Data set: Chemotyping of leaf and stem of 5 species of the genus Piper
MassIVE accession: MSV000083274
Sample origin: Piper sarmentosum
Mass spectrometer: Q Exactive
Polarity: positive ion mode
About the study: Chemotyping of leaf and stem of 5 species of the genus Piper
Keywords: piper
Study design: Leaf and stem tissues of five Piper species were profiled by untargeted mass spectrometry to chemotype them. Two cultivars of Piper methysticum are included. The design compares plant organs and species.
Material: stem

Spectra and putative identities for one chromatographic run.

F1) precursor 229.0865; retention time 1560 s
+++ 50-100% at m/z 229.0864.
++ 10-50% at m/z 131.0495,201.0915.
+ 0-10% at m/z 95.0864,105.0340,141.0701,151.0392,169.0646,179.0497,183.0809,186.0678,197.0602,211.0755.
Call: Neutral formula C14H12O3 ([M+H]+); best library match Desmethoxyyangonin, SMILES COc1cc(C=Cc2ccccc2)oc(=O)c1. (Phenylpropanoids and polyketides / Kavalactones).
Annotated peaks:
131.0495 C9H7O+ loss of C5H6O2
141.0701 C11H9+ loss of C3H4O3
169.0646 C12H9O+ loss of C2H4O2
179.0497 C13H7O+ loss of CH6O2
183.0809 C13H11O+ loss of CH2O2
186.0678 C12H10O2+•
197.0602 C13H9O2+ loss of CH4O
201.0915 C13H13O2+ loss of CO
211.0755 C14H11O2+ loss of H2O
229.0864 precursor

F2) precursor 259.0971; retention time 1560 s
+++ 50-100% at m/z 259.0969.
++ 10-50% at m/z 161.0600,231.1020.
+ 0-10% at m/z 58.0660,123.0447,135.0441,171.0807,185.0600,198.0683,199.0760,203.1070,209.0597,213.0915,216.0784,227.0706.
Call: Level 2: Yangonin | C15H14O4 | [M+H]+ | COc1ccc(C=Cc2cc(OC)cc(=O)o2)cc1. Belongs to Phenylpropanoids and polyketides / Kavalactones.
Annotated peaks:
123.0447 C7H7O2+ loss of C8H8O2
135.0441 C8H7O2+ loss of C7H8O2
161.0600 C10H9O2+ loss of C5H6O2
171.0807 C12H11O+ loss of C3H4O3
185.0600 C12H9O2+ loss of C3H6O2
199.0760 C13H11O2+ loss of C2H4O2
203.1070 C13H15O2+ loss of C2O2
209.0597 C14H9O2+ loss of CH6O2
213.0915 C14H13O2+ loss of CH2O2
216.0784 C13H12O3+•
227.0706 C14H11O3+ loss of CH4O
231.1020 C14H15O3+ loss of CO
259.0969 precursor

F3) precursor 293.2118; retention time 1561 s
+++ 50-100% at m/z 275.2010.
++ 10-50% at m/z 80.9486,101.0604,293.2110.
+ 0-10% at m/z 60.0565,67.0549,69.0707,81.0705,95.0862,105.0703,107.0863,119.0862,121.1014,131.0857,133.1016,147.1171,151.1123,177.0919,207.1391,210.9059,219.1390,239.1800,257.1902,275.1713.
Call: Composition C18H29O3+; not identified further.
Annotated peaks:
101.0604 C5H9O2+ loss of C13H20O
133.1016 C10H13+ loss of C8H16O3
151.1123 C10H15O+ loss of C8H14O2
257.1902 C18H25O+ loss of 2 H2O
275.2010 C18H27O2+ loss of H2O
293.2110 precursor

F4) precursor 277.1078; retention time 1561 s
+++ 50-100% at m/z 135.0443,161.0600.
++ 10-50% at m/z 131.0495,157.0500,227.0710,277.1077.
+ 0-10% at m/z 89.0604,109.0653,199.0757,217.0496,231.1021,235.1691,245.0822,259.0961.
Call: Neutral formula C15H16O5 ([M+H]+); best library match 7,8-dihydromethysticin, SMILES COC1=CC(=O)OC(CCc2ccc3c(c2)OCO3)C1. Class: Phenylpropanoids and polyketides > Kavalactones.
Annotated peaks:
109.0653 C7H9O+ loss of C8H8O4
131.0495 C9H7O+ loss of C6H10O4
135.0443 C8H7O2+ methylenedioxybenzyl or methoxybenzoyl
161.0600 C10H9O2+ loss of C5H8O3
199.0757 C13H11O2+ loss of C2H6O3
217.0496 C12H9O4+ loss of C3H8O
227.0710 C14H11O3+ loss of CH6O2
231.1021 C14H15O3+ loss of CH2O2
245.0822 C14H13O4+ loss of CH4O
259.0961 C15H15O4+ loss of H2O
277.1077 precursor

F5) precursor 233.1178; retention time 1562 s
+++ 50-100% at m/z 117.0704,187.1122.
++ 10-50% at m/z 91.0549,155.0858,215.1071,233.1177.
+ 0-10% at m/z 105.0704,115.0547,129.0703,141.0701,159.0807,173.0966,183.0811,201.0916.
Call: [M+H]+ of Dihydrokavain (C14H16O3); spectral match. COC1=CC(=O)OC(CCc2ccccc2)C1. Class: Kavalactones.
Annotated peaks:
91.0549 C7H7+ benzyl/tropylium
105.0704 C8H9+ from *CCc1ccccc1
115.0547 C9H7+ loss of C5H10O3
117.0704 C9H9+ loss of C5H8O3
129.0703 C10H9+ loss of C4H8O3
141.0701 C11H9+ loss of C3H8O3
155.0858 C12H11+ loss of C2H6O3
159.0807 C11H11O+ loss of C3H6O2
173.0966 C12H13O+ loss of C2H4O2
183.0811 C13H11O+ loss of CH6O2
187.1122 C13H15O+ loss of CH2O2
201.0916 C13H13O2+ loss of CH4O
215.1071 C14H15O2+ loss of H2O
233.1177 precursor

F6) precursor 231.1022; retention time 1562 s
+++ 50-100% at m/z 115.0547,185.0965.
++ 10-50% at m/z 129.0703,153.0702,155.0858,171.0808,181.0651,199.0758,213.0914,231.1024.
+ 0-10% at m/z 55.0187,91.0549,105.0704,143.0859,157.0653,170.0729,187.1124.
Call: Kawain, C14H14O3, [M+H]+, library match (level 2). SMILES C(=Cc1ccccc1)C1CC(OC)=CC(=O)O1. (Phenylpropanoids and polyketides / Kavalactones) Co-elutes with F2, which gives this ion as a fragment: possibly formed in the source.
Annotated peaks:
55.0187 C3H3O+ loss of C11H12O2
91.0549 C7H7+ benzyl/tropylium
115.0547 C9H7+ loss of C5H8O3
129.0703 C10H9+ loss of C4H6O3
143.0859 C11H11+ loss of C3H4O3
153.0702 C12H9+ loss of C2H6O3
155.0858 C12H11+ loss of C2H4O3
157.0653 C11H9O+ loss of C3H6O2
171.0808 C12H11O+ loss of C2H4O2
181.0651 C13H9O+ loss of CH6O2
185.0965 C13H13O+ loss of CH2O2
187.1124 C13H15O+ loss of CO2
199.0758 C13H11O2+ loss of CH4O
213.0914 C14H13O2+ loss of H2O
231.1024 precursor

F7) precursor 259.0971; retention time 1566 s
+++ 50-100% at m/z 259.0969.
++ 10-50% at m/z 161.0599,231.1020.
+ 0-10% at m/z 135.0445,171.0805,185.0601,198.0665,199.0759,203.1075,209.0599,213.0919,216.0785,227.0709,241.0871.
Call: Neutral formula C15H14O4 ([M+H]+); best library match Yangonin, SMILES COc1ccc(C=Cc2cc(OC)cc(=O)o2)cc1. Class: Phenylpropanoids and polyketides / Kavalactones.
Annotated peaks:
135.0445 C8H7O2+ loss of C7H8O2
161.0599 C10H9O2+ loss of C5H6O2
171.0805 C12H11O+ loss of C3H4O3
185.0601 C12H9O2+ loss of C3H6O2
199.0759 C13H11O2+ loss of C2H4O2
203.1075 C13H15O2+ loss of C2O2
209.0599 C14H9O2+ loss of CH6O2
213.0919 C14H13O2+ loss of CH2O2
216.0785 C13H12O3+•
227.0709 C14H11O3+ loss of CH4O
231.1020 C14H15O3+ loss of CO
241.0871 C15H13O3+ loss of H2O
259.0969 precursor

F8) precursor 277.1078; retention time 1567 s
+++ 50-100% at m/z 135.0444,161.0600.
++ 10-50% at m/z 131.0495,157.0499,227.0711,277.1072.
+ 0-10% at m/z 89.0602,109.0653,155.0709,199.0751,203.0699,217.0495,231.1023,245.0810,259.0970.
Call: Putatively 7,8-dihydromethysticin (C15H16O5, [M+H]+): COC1=CC(=O)OC(CCc2ccc3c(c2)OCO3)C1. Belongs to Phenylpropanoids and polyketides > Kavalactones.
Annotated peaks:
109.0653 C7H9O+ loss of C8H8O4
131.0495 C9H7O+ loss of C6H10O4
135.0444 C8H7O2+ methylenedioxybenzyl or methoxybenzoyl
155.0709 C8H11O3+ from *CCC1CC(OC)=CC(=O)O1
161.0600 C10H9O2+ loss of C5H8O3
199.0751 C13H11O2+ loss of C2H6O3
203.0699 C12H11O3+ loss of C3H6O2
217.0495 C12H9O4+ loss of C3H8O
227.0711 C14H11O3+ loss of CH6O2
231.1023 C14H15O3+ loss of CH2O2
245.0810 C14H13O4+ loss of CH4O
259.0970 C15H15O4+ loss of H2O
277.1072 precursor

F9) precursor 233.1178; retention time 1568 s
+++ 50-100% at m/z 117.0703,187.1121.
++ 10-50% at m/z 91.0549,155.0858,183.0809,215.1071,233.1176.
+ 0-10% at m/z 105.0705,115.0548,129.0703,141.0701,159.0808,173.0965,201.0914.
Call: Neutral formula C14H16O3 ([M+H]+); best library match Dihydrokavain, SMILES COC1=CC(=O)OC(CCc2ccccc2)C1. Compound class: Kavalactones.
Annotated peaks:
91.0549 C7H7+ benzyl/tropylium
105.0705 C8H9+ from *CCc1ccccc1
115.0548 C9H7+ loss of C5H10O3
117.0703 C9H9+ loss of C5H8O3
129.0703 C10H9+ loss of C4H8O3
141.0701 C11H9+ loss of C3H8O3
155.0858 C12H11+ loss of C2H6O3
159.0808 C11H11O+ loss of C3H6O2
173.0965 C12H13O+ loss of C2H4O2
183.0809 C13H11O+ loss of CH6O2
187.1121 C13H15O+ loss of CH2O2
201.0914 C13H13O2+ loss of CH4O
215.1071 C14H15O2+ loss of H2O
233.1176 precursor

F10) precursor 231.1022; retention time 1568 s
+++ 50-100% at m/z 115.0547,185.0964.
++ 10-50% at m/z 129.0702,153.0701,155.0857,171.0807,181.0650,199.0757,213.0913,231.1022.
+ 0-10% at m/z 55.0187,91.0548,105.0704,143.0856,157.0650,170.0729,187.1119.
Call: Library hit: Kawain; C14H14O3; [M+H]+; COC1=CC(=O)OC(C=Cc2ccccc2)C1. Belongs to Phenylpropanoids and polyketides / Kavalactones. May be an in-source fragment of F7.
Annotated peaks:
55.0187 C3H3O+ loss of C11H12O2
91.0548 C7H7+ benzyl/tropylium
115.0547 C9H7+ loss of C5H8O3
129.0702 C10H9+ loss of C4H6O3
143.0856 C11H11+ loss of C3H4O3
153.0701 C12H9+ loss of C2H6O3
155.0857 C12H11+ loss of C2H4O3
157.0650 C11H9O+ loss of C3H6O2
171.0807 C12H11O+ loss of C2H4O2
181.0650 C13H9O+ loss of CH6O2
185.0964 C13H13O+ loss of CH2O2
187.1119 C13H15O+ loss of CO2
199.0757 C13H11O2+ loss of CH4O
213.0913 C14H13O2+ loss of H2O
231.1022 precursor

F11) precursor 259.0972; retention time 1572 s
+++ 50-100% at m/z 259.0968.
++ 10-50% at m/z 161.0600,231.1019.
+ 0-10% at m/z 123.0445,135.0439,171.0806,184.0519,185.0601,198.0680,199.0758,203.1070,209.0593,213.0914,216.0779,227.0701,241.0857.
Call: Yangonin, C15H14O4, [M+H]+, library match (level 2). SMILES COc1ccc(C=Cc2cc(OC)cc(=O)o2)cc1. Compound class: Phenylpropanoids and polyketides / Kavalactones.
Annotated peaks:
123.0445 C7H7O2+ loss of C8H8O2
135.0439 C8H7O2+ loss of C7H8O2
161.0600 C10H9O2+ loss of C5H6O2
171.0806 C12H11O+ loss of C3H4O3
185.0601 C12H9O2+ loss of C3H6O2
199.0758 C13H11O2+ loss of C2H4O2
203.1070 C13H15O2+ loss of C2O2
209.0593 C14H9O2+ loss of CH6O2
213.0914 C14H13O2+ loss of CH2O2
216.0779 C13H12O3+•
227.0701 C14H11O3+ loss of CH4O
231.1019 C14H15O3+ loss of CO
241.0857 C15H13O3+ loss of H2O
259.0968 precursor

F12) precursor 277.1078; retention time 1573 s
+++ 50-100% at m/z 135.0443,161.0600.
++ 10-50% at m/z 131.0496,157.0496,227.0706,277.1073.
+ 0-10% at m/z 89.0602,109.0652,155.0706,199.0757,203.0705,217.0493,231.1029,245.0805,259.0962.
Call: C15H16O5, seen as [M+H]+. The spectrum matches 7,8-dihydromethysticin, COC1=CC(=O)OC(CCc2ccc3c(c2)OCO3)C1 (MSI level 2). A positional isomer or stereoisomer could give the same spectrum. Class: Kavalactones.
Annotated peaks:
109.0652 C7H9O+ loss of C8H8O4
131.0496 C9H7O+ loss of C6H10O4
135.0443 C8H7O2+ methylenedioxybenzyl or methoxybenzoyl
155.0706 C8H11O3+ from *CCC1CC(OC)=CC(=O)O1
161.0600 C10H9O2+ loss of C5H8O3
199.0757 C13H11O2+ loss of C2H6O3
203.0705 C12H11O3+ loss of C3H6O2
217.0493 C12H9O4+ loss of C3H8O
227.0706 C14H11O3+ loss of CH6O2
231.1029 C14H15O3+ loss of CH2O2
245.0805 C14H13O4+ loss of CH4O
259.0962 C15H15O4+ loss of H2O
277.1073 precursor
